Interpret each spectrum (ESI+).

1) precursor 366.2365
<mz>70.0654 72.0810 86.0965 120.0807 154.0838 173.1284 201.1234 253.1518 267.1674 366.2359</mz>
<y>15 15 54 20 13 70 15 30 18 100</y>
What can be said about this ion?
Likely formula C17H33N3O4 ([M+Na]+, ion C17H33N3NaO4+). Observed at 143 s.
Fragment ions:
- 366.2359 precursor
- 267.1674 C12H24N2NaO3+
- 253.1518 C11H22N2NaO3+
- 201.1234 C9H17N2O3+
- 173.1284 C8H17N2O2+
- 154.0838 C6H13NNaO2+
- 86.0965 C5H12N+
- 72.0810 C4H10N+
- 70.0654 C4H8N+

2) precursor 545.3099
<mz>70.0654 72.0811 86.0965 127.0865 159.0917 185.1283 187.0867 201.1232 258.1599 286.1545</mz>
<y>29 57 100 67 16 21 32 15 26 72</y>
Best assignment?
Likely formula C27H40N6O6 ([M+H]+, ion C27H41N6O6+). Observed at 152 s.
Fragment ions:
- 286.1545 C16H20N3O2+
- 258.1599 C15H20N3O+
- 201.1232 C9H17N2O3+
- 187.0867 C11H11N2O+
- 185.1283 C9H17N2O2+
- 159.0917 C10H11N2+
- 127.0865 C6H11N2O+
- 86.0965 C5H12N+
- 72.0811 C4H10N+
- 70.0654 C4H8N+

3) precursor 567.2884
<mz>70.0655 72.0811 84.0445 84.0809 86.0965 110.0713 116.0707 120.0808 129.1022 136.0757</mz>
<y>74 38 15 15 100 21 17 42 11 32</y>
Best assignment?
Likely formula C27H40N6O6 ([M+Na]+, ion C27H40N6NaO6+). Another ion of the same compound would help confirm this. Observed at 153 s.
Fragment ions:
- 136.0757 C8H10NO+
- 129.1022 C6H13N2O+
- 116.0707 C5H10NO2+
- 110.0713 C5H8N3+
- 86.0965 C5H12N+
- 84.0809 C5H10N+
- 84.0445 C4H6NO+
- 72.0811 C4H10N+
- 70.0655 C4H8N+

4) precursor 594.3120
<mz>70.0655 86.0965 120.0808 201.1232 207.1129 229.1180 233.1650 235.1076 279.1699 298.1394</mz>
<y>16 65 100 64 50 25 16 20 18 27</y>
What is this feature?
Likely formula C28H43N5O9 ([M+H]+, ion C28H44N5O9+). Observed at 182 s.
Fragment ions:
- 298.1394 C13H20N3O5+
- 279.1699 C15H23N2O3+
- 235.1076 C12H15N2O3+
- 233.1650 C14H21N2O+
- 229.1180 C10H17N2O4+
- 207.1129 C11H15N2O2+
- 201.1232 C9H17N2O3+
- 86.0965 C5H12N+
- 70.0655 C4H8N+

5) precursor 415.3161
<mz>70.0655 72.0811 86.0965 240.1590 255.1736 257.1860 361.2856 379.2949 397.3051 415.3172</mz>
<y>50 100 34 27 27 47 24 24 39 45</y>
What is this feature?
Likely formula C22H42N2O5 ([M+H]+, ion C22H43N2O5+). Observed at 190 s.
Fragment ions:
- 415.3172 precursor
- 397.3051 C22H41N2O4+
- 379.2949 C22H39N2O3+
- 361.2856 C22H37N2O2+
- 257.1860 C13H25N2O3+
- 240.1590 C13H22NO3+
- 86.0965 C5H12N+
- 72.0811 C4H10N+
- 70.0655 C4H8N+

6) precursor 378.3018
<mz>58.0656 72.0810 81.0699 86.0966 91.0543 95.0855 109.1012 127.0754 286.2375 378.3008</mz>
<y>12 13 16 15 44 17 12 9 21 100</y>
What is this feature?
Ion formula C23H40NO3+; adduct and structure open. Observed at 196 s.
Fragment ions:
- 378.3008 precursor
- 286.2375 C16H32NO3+
- 127.0754 C7H11O2+
- 109.1012 C8H13+
- 95.0855 C7H11+
- 91.0543 C7H7+
- 86.0966 C5H12N+
- 81.0699 C6H9+
- 72.0810 C4H10N+
- 58.0656 C3H8N+

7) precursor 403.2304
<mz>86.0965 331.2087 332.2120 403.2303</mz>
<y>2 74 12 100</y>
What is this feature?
Likely formula C18H36O8 ([M+Na]+, ion C18H36NaO8+). Observed at 199 s.
Fragment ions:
- 403.2303 precursor
- 331.2087 C15H32NaO6+
Candidates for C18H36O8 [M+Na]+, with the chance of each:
- CCC(C)COCCOCCOCCOCCOCCOCCC(=O)O: 0.24
- CC(O)COC(C)COC(C)COC(C)COC(C)COCCC(=O)O: 0.23
- CCCCCOCCOCCOCCOCCOCCOCCC(=O)O: 0.04
- something else: 0.49

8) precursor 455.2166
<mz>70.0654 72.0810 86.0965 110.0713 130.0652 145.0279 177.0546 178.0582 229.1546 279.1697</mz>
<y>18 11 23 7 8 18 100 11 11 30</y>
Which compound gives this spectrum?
Likely formula C25H30N2O6 ([M+H]+, ion C25H31N2O6+). Observed at 201 s.
Fragment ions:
- 279.1697 C15H23N2O3+
- 229.1546 C11H21N2O3+
- 177.0546 C10H9O3+
- 145.0279 C9H5O2+
- 130.0652 C9H8N+
- 86.0965 C5H12N+
- 72.0810 C4H10N+
- 70.0654 C4H8N+

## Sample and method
Organism: Mus musculus
Acquired on: Q Exactive
Preparation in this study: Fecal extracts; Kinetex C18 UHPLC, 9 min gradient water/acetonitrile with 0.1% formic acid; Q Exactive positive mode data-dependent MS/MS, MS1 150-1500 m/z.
Method: C18 UHPLC, Q Exactive, positive mode
Strain: C57BL/6N
Material: feces
Data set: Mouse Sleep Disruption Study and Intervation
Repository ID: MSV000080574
